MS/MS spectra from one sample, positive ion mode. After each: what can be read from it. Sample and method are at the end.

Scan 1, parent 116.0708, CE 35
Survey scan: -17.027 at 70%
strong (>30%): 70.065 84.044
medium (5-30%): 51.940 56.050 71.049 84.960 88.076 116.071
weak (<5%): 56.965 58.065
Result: Composition C5H10NO2+; not identified further. Confidence 1.00. tR 876 s.

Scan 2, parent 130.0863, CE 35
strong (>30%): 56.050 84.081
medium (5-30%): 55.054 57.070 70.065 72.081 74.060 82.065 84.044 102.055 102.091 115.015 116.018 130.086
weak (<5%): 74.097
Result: Composition C6H12NO2+; not identified further. Confidence 1.00. tR 877 s.

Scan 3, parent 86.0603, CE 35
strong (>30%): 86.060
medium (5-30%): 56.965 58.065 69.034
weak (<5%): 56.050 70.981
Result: Composition C4H8NO+; not identified further. Possibly formed in the source. Confidence 1.00. tR 878 s.

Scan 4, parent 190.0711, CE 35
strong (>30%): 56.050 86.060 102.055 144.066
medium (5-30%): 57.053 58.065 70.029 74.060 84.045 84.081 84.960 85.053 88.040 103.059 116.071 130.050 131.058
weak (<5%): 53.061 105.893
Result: Composition C7H12NO5+; not identified further. Confidence 0.99. tR 879 s.

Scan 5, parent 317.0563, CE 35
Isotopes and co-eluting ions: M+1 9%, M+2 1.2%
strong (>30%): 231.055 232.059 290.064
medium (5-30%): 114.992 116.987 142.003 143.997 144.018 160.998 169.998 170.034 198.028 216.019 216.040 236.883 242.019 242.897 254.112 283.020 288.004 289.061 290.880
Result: No annotation. tR 881 s.

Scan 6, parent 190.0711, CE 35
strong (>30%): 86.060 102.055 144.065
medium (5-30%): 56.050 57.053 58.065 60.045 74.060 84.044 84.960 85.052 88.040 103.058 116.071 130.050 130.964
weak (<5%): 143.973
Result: Fragment formulas: 144.065 C6H10NO3+, 102.055 C4H8NO2+, 86.060 C4H8NO+, 56.050 C3H6N+. Composition C7H12NO5+; not identified further. Confidence 0.99. tR 882 s.

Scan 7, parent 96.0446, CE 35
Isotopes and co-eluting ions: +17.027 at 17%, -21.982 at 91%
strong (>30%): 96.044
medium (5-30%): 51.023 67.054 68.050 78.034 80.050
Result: Main product ions: 78.034 C5H4N+, 68.050 C4H6N+, 51.023 C4H3+. Composition C5H6NO+; not identified further. Confidence 1.00. tR 884 s.

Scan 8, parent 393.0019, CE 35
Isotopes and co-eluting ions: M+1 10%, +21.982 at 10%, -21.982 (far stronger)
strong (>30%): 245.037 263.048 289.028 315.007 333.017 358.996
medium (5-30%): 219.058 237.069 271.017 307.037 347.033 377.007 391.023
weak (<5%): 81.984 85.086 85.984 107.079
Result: Unknown. tR 885 s.

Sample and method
MS platform: Thermo Orbitrap ID-X tribrid
Run type: pooled QC
Run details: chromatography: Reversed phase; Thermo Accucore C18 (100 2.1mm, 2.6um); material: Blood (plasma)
Study: Metabolomics of COVID patients
